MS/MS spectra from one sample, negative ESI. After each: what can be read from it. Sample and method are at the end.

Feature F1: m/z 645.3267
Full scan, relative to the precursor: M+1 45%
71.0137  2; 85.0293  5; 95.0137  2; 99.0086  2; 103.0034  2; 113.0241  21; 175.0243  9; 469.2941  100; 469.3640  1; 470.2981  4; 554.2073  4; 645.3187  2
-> C35H49O11-; most likely C35H50O11 as [M-H]-. No structure assigned. (p = 0.94). Retention 285 s. Energy setting: 30.
Annotated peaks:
  85.0293: C4H5O2-
  113.0241: C5H5O3-
  175.0243: C6H7O6-
  469.2941: C29H41O5- (loss of C6H8O6)

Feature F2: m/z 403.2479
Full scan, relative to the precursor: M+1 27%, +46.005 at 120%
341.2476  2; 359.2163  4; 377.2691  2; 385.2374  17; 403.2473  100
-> C24H35O5-; most likely C24H36O5 as [M-H]-. No structure assigned. (p = 0.97). Retention 274 s. Energy setting: 30.
Annotated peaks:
  341.2476: C23H33O2- (loss of CH2O3)
  385.2374: C24H33O4- (loss of H2O)
  403.2473: C24H35O5- (precursor)
Structure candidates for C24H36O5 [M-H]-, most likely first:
  7alpha,12alpha-dihydroxy-3-oxochol-4-en-24-oate, CC(CCC(=O)O)C1CCC2C3C(O)CC4=CC(=O)CCC4(C)C3CC(O)C12C, p=10%
  C=C1C(=CC=C2CCCC3(C)C2CCC3C(C)CC(O)C(=O)O)CC(O)CC1O, p=10%
  3alpha,11-Dihydroxy-12-oxo-5beta-chol-9(11)-en-24-oic Acid, CC(CCC(=O)O)C1CCC2C3CCC4CC(O)CCC4(C)C3=C(O)C(=O)C12C, p=8%
  CC(CCC(=O)O)C1CC(=O)C2=C3CCC4CC(O)CCC4(C)C3CC(O)C21C, p=7%
  3alpha-Hydroxy-1,7-dioxo-5beta-cholan-24-oic Acid, CC(CCC(=O)O)C1CCC2C3C(=O)CC4CC(O)CC(=O)C4(C)C3CCC12C, p=5%
  something else, p=60%

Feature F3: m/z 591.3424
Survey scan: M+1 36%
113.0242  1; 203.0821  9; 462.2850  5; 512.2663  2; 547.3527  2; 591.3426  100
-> C35H47N2O6-; most likely C35H48N2O6 as [M-H]-. No structure assigned. Class: Steroids and steroid derivatives. (p = 0.99). Retention 286 s. Energy setting: 30.
Annotated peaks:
  113.0242: C5H5O3-
  203.0821: C11H11N2O2-
  462.2850: C26H40NO6- (loss of C9H7N)
  512.2663: C32H36N2O4-•
  547.3527: C34H47N2O4- (loss of CO2)
  591.3426: C35H47N2O6- (precursor)
Structure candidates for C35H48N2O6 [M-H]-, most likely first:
  CC(CCC(=O)NC(Cc1c[nH]c2ccccc12)C(=O)O)C1CCC2C3C(O)CC4CC(O)CCC4(C)C3CC(=O)C12C (in silico), p=10%
  CC(CCC(=O)NC(Cc1c[nH]c2ccccc12)C(=O)O)C1CCC2C3C(=O)C(O)C4CC(O)CCC4(C)C3CCC12C (in silico), p=3%
  something else, p=87%

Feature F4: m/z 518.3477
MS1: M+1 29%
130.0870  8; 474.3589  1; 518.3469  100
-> C30H48NO6-; most likely C30H49NO6 as [M-H]-. No structure assigned. Class: Steroids and steroid derivatives. (p = 0.98). Retention 288 s. Energy setting: 30.
Annotated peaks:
  130.0870: C6H12NO2-
  474.3589: C29H48NO4- (loss of CO2)
  518.3469: C30H48NO6- (precursor)

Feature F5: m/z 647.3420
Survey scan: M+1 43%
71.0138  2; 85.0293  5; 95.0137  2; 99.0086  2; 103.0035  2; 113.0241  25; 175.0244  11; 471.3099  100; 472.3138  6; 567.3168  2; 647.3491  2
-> C35H51O11-; most likely C35H52O11 as [M-H]-. No structure assigned. (p = 0.91). Retention 264 s. Energy setting: 30.
Annotated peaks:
  85.0293: C4H5O2-
  113.0241: C5H5O3-
  175.0244: C6H7O6-
  471.3099: C29H43O5- (loss of C6H8O6)
  647.3491: C35H51O11- (precursor)

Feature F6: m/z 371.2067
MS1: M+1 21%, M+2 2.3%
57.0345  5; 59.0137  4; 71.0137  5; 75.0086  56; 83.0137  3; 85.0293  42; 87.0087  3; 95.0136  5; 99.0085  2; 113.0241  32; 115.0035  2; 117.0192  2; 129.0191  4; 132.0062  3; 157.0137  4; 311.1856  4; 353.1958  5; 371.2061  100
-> Composition C19H31O7-; not identified further. (p = 1.00). Retention 290 s. Energy setting: 30.
Annotated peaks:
  57.0345: C3H5O-
  59.0137: C2H3O2-
  71.0137: C3H3O2-
  75.0086: C2H3O3-
  83.0137: C4H3O2-
  85.0293: C4H5O2-
  87.0087: C3H3O3-
  95.0136: C5H3O2-
  113.0241: C5H5O3-
  129.0191: C5H5O4-
  157.0137: C6H5O5-
  311.1856: C17H27O5- (loss of C2H4O2)
  353.1958: C19H29O6- (loss of H2O)
  371.2061: C19H31O7- (precursor)

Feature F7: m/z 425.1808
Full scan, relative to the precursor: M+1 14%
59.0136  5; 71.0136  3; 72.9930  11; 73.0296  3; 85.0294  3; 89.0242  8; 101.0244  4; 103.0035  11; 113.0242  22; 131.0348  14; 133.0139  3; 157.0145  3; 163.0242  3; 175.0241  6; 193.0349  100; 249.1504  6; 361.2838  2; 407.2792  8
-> C21H29O9-; most likely C21H30O9 as [M-H]-. No structure assigned. (p = 0.97). Retention 275 s. Energy setting: 30.
Annotated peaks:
  59.0136: C2H3O2-
  72.9930: C2HO3-
  89.0242: C3H5O3-
  101.0244: C4H5O3-
  103.0035: C3H3O4-
  113.0242: C5H5O3-
  131.0348: C5H7O4-
  175.0241: C6H7O6-
  193.0349: C6H9O7-

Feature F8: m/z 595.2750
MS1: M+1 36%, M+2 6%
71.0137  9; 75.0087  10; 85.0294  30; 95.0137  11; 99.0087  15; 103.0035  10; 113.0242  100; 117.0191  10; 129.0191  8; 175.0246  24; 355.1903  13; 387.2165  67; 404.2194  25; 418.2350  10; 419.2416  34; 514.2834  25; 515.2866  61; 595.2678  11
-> C30H43O12-; most likely C30H44O12 as [M-H]-. No structure assigned. (p = 0.99). Retention 286 s. Energy setting: 30.
Annotated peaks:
  71.0137: C3H3O2-
  75.0087: C2H3O3-
  85.0294: C4H5O2-
  95.0137: C5H3O2-
  99.0087: C4H3O3-
  103.0035: C3H3O4-
  113.0242: C5H5O3-
  117.0191: C4H5O4-
  129.0191: C5H5O4-
  175.0246: C6H7O6-
  355.1903: C22H27O4-
  387.2165: C23H31O5-
  404.2194: C23H32O6-•
  418.2350: C24H34O6-•
  595.2678: C30H43O12- (precursor)

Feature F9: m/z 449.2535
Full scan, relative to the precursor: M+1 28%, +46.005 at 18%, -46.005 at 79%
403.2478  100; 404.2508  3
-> Composition C25H37O7-; not identified further. Class: Steroids and steroid derivatives. (p = 0.98). Retention 278 s. Energy setting: 30.
Annotated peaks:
  403.2478: C24H35O5- (loss of CH2O2)

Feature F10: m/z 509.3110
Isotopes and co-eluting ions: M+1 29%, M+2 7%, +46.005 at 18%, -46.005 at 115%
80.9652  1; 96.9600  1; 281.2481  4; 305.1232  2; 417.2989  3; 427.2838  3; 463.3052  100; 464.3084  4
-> Composition C28H45O8-; not identified further. Class: Steroids and steroid derivatives. (p = 0.99). Retention 287 s. Energy setting: 30.
Annotated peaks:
  463.3052: C27H43O6- (loss of CH2O2)

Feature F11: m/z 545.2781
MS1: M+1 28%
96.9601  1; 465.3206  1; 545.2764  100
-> C27H45O9S-; most likely C27H46O9S as [M-H]-. No structure assigned. Class: Steroids and steroid derivatives. (p = 0.97). Retention 268 s. Energy setting: 30.
Annotated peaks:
  96.9601: HO4S-
  465.3206: C27H45O6- (loss of SO3)
  545.2764: C27H45O9S- (precursor)
Structure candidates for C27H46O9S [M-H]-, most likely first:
  COC1OC(OC)C(O)(CCC2C(=COS(=O)(=O)O)CCC3C2(C)CCC2C(C)(C)CCCC23C)C1O, p=16%
  something else, p=84%

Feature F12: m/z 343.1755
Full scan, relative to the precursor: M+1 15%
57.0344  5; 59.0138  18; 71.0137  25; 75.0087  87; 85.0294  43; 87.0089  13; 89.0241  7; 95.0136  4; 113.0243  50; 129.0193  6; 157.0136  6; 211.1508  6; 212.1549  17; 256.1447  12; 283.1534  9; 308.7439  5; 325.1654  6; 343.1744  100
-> Composition C17H27O7-; not identified further. (p = 1.00). Retention 276 s. Energy setting: 30.
Annotated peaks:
  57.0344: C3H5O-
  59.0138: C2H3O2-
  71.0137: C3H3O2-
  75.0087: C2H3O3-
  85.0294: C4H5O2-
  87.0089: C3H3O3-
  89.0241: C3H5O3-
  95.0136: C5H3O2-
  113.0243: C5H5O3-
  129.0193: C5H5O4-
  157.0136: C6H5O5- (loss of C11H22O2)
  325.1654: C17H25O6- (loss of H2O)
  343.1744: C17H27O7- (precursor)

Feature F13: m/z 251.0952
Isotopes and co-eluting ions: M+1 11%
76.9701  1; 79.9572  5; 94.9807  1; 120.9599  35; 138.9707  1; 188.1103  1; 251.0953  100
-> C10H19O5S-; most likely C10H20O5S as [M-H]-. No structure assigned. Class: Organic sulfonic acids and derivatives. (p = 1.00). Retention 267 s. Energy setting: 30.
Annotated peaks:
  120.9599: C2HO4S- (loss of C8H18O)
  251.0953: C10H19O5S- (precursor)
Structure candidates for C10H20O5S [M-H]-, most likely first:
  2-octoxy-2-oxoethanesulfonic acid, CCCCCCCCOC(=O)CS(=O)(=O)O, p=47%
  2-(6-methylheptoxy)-2-oxoethanesulfonic acid, CC(C)CCCCCOC(=O)CS(=O)(=O)O, p=6%
  CCCCC(CC)COC(=O)CS(=O)(=O)O (in silico), p=5%
  something else, p=42%

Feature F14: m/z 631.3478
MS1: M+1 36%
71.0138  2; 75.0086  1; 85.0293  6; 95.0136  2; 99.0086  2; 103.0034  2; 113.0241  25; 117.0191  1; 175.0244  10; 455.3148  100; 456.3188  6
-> C35H51O10-; most likely C35H52O10 as [M-H]-. No structure assigned. (p = 0.89). Retention 290 s. Energy setting: 30.
Annotated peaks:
  85.0293: C4H5O2-
  113.0241: C5H5O3-
  175.0244: C6H7O6-
  455.3148: C29H43O4- (loss of C6H8O6)

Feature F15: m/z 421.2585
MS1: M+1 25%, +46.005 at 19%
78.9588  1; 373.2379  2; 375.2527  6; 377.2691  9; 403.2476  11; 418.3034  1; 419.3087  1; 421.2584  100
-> Composition C24H37O6-; not identified further. (p = 0.99). Retention 287 s. Energy setting: 30.
Annotated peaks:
  373.2379: C23H33O4- (loss of CH4O2)
  375.2527: C23H35O4- (loss of CH2O2)
  377.2691: C23H37O4- (loss of CO2)
  403.2476: C24H35O5- (loss of H2O)
  421.2584: C24H37O6- (precursor)

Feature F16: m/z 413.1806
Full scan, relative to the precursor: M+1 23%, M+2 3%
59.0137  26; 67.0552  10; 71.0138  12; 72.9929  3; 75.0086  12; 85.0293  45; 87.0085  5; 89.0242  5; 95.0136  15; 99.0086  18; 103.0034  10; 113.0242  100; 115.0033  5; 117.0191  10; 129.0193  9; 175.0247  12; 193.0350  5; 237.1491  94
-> C20H29O9-; most likely C20H30O9 as [M-H]-. No structure assigned. (p = 0.98). Retention 286 s. Energy setting: 30.
Annotated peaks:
  59.0137: C2H3O2-
  67.0552: C5H7-
  71.0138: C3H3O2-
  75.0086: C2H3O3-
  85.0293: C4H5O2-
  87.0085: C3H3O3-
  89.0242: C3H5O3-
  95.0136: C5H3O2-
  99.0086: C4H3O3-
  103.0034: C3H3O4-
  113.0242: C5H5O3-
  115.0033: C4H3O4-
  117.0191: C4H5O4-
  129.0193: C5H5O4-
  175.0247: C6H7O6-
  193.0350: C6H9O7-
  237.1491: C14H21O3- (loss of C6H8O6)

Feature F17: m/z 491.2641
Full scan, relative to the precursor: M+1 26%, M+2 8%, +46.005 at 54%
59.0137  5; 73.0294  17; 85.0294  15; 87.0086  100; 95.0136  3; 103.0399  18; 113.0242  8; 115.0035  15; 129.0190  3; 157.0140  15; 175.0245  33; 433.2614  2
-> Ion C27H39O8-; neutral C27H40O8, RDBE 8; structure open. Retention 277 s. Energy setting: 30.
Annotated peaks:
  59.0137: C2H3O2-
  73.0294: C3H5O2-
  85.0294: C4H5O2-
  87.0086: C3H3O3-
  103.0399: C4H7O3-
  113.0242: C5H5O3-
  115.0035: C4H3O4-
  157.0140: C6H5O5-
  175.0245: C6H7O6-

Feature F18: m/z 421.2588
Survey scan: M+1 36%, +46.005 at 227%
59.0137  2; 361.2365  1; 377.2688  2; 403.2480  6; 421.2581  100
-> Composition C24H37O6-; not identified further. (p = 1.00). Retention 264 s. Energy setting: 30.
Annotated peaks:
  59.0137: C2H3O2-
  377.2688: C23H37O4- (loss of CO2)
  403.2480: C24H35O5- (loss of H2O)
  421.2581: C24H37O6- (precursor)

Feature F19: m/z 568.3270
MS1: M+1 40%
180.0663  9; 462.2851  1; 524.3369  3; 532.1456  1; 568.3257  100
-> C33H46NO7-; most likely C33H47NO7 as [M-H]-. No structure assigned. Class: Steroids and steroid derivatives. (p = 0.99). Retention 267 s. Energy setting: 30.
Annotated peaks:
  180.0663: C9H10NO3-
  462.2851: C26H40NO6- (loss of C7H6O)
  524.3369: C32H46NO5- (loss of CO2)
  568.3257: C33H46NO7- (precursor)
Structure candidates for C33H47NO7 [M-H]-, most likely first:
  CC(CCC(=O)NC(Cc1ccc(O)cc1)C(=O)O)C1CCC2C3C(O)CC4CC(O)CCC4(C)C3CC(=O)C12C (in silico), p=10%
  CC(CCC(=O)NC(Cc1ccc(O)cc1)C(=O)O)C1CCC2C3C(=O)C(O)C4CC(O)CCC4(C)C3CCC12C (in silico), p=5%
  something else, p=85%

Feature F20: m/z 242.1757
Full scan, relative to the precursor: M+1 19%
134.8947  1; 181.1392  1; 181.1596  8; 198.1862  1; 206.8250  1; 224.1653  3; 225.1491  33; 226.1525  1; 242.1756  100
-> C13H24NO3-; most likely C13H25NO3 as [M-H]-. No structure assigned. Class: Fatty Acyls. (p = 1.00). Retention 267 s. Energy setting: 30.
Annotated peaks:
  181.1596: C12H21O- (loss of CH3NO2)
  224.1653: C13H22NO2- (loss of H2O)
  225.1491: C13H21O3- (loss of NH3)
  242.1756: C13H24NO3- (precursor)
Structure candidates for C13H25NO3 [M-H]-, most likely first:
  13-amino-13-oxotridecanoic acid, NC(=O)CCCCCCCCCCCC(=O)O (in silico), p=17%
  something else, p=83%

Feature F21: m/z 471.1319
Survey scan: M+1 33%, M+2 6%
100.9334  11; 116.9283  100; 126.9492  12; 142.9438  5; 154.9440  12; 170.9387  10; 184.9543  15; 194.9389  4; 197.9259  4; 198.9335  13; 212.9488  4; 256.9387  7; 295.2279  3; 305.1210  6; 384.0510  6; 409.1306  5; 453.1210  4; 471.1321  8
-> No confident match or formula. Retention 291 s. Energy setting: 30.

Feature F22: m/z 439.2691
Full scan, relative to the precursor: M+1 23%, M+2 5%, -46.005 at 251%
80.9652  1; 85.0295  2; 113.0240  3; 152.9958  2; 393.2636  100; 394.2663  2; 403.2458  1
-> Tentative composition C24H39O7-. Class: Steroids and steroid derivatives. (p = 0.78). Retention 278 s. Energy setting: 30.
Annotated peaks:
  393.2636: C23H37O5- (loss of CH2O2)

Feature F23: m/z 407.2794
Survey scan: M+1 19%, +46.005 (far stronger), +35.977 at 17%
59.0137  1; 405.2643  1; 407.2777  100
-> Composition C24H39O5-; not identified further. Possibly formed in the source. (p = 0.97). Retention 272 s. Energy setting: 30.
Annotated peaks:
  59.0137: C2H3O2-
  407.2777: C24H39O5- (precursor)

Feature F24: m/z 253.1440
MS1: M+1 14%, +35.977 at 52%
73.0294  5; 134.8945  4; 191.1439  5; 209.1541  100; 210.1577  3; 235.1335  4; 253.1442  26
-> C14H21O4-; most likely C14H22O4 as [M-H]-. No structure assigned. (p = 0.99). Retention 284 s. Energy setting: 30.
Annotated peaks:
  73.0294: C3H5O2- (loss of C11H16O2)
  191.1439: C13H19O- (loss of CH2O3)
  209.1541: C13H21O2- (loss of CO2)
  253.1442: C14H21O4- (precursor)
Structure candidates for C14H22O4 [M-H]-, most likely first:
  6-methyl-2-(4-methylpent-3-enyl)hept-2-enedioic acid, CC(C)=CCCC(=CCCC(C)C(=O)O)C(=O)O, p=9%
  CC(=CCCC(C)C(=O)O)CCC=C(C)C(=O)O (in silico), p=9%
  2,4,7,9-tetramethyldeca-2,8-dienedioic acid, CC(=CC(C)CCC(C)C=C(C)C(=O)O)C(=O)O, p=4%
  something else, p=78%

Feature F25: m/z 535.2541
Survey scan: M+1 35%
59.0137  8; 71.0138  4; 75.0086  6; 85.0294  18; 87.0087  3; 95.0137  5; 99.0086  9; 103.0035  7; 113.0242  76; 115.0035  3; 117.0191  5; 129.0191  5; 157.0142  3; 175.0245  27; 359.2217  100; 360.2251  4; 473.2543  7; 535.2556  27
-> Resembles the [M-H]- spectrum of estradiol 3-glucuronide (CC12CCC3c4ccc(OC5OC(C(=O)O)C(O)C(O)C5O)cc4CCC3C1CCC2O, m/z 447.2024); the precursor differs by +C4H8O2. That gives C28H40O10 ([M-H]-). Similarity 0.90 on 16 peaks. Retention 292 s. Energy setting: 30.
Annotated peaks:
  59.0137: C2H3O2-
  71.0138: C3H3O2-
  75.0086: C2H3O3-
  85.0294: C4H5O2-
  87.0087: C3H3O3-
  95.0137: C5H3O2-
  99.0086: C4H3O3-
  103.0035: C3H3O4-
  113.0242: C5H5O3-
  115.0035: C4H3O4-
  117.0191: C4H5O4-
  129.0191: C5H5O4-
  157.0142: C6H5O5-
  175.0245: C6H7O6-
  359.2217: C22H31O4- (loss of C6H8O6)
  535.2556: C28H39O10- (precursor)

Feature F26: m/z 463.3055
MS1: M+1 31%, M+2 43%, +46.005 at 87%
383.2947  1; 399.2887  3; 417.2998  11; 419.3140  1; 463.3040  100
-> Composition C27H43O6-; not identified further. Class: Steroids and steroid derivatives. (p = 1.00). Retention 287 s. Energy setting: 30.
Annotated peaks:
  383.2947: C26H39O2- (loss of CH4O4)
  399.2887: C26H39O3- (loss of CH2O2 + H2O)
  417.2998: C26H41O4- (loss of CH2O2)
  463.3040: C27H43O6- (precursor)

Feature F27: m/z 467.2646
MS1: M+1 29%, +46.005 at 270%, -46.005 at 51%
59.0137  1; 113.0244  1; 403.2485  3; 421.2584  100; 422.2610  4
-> Composition C25H39O8-; not identified further. Class: Steroids and steroid derivatives. (p = 1.00). Retention 264 s. Energy setting: 30.
Annotated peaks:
  421.2584: C24H37O6- (loss of CH2O2)

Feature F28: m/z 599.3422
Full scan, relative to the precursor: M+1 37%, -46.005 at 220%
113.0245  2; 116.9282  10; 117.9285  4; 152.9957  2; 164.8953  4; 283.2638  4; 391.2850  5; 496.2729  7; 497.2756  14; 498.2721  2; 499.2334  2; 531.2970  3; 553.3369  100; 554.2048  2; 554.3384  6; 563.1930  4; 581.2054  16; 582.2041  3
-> Composition C31H51O11-; not identified further. (p = 0.97). Retention 264 s. Energy setting: 30.
Annotated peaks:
  283.2638: C18H35O2-
  391.2850: C24H39O4-
  497.2756: C26H41O9- (loss of C5H10O2)
  553.3369: C30H49O9- (loss of CH2O2)

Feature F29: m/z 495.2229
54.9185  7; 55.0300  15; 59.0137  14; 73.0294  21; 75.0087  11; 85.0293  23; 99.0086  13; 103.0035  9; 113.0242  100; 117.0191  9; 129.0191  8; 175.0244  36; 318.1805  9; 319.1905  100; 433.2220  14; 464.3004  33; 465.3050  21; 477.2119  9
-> Composition C25H35O10-; not identified further. Class: Organooxygen compounds. (p = 1.00). Retention 264 s. Energy setting: 30.
Annotated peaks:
  59.0137: C2H3O2-
  73.0294: C3H5O2-
  75.0087: C2H3O3-
  85.0293: C4H5O2-
  99.0086: C4H3O3-
  103.0035: C3H3O4-
  113.0242: C5H5O3-
  117.0191: C4H5O4-
  129.0191: C5H5O4-
  175.0244: C6H7O6-
  319.1905: C19H27O4- (loss of C6H8O6)
  433.2220: C24H33O7- (loss of CH2O3)
  477.2119: C25H33O9- (loss of H2O)

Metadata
Source: Mus musculus
MS platform: Thermo Orbitrap Exploris 120
Preparation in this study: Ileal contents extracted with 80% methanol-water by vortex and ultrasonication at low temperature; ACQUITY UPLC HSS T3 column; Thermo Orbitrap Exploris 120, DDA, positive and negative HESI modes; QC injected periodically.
Treatment: saline control (gavage)
Strain: C57BL/6J
Material: ileal contents
Extract: 80% methanol-water
Time: 8 weeks
Dose: 0 mg/kg
Study: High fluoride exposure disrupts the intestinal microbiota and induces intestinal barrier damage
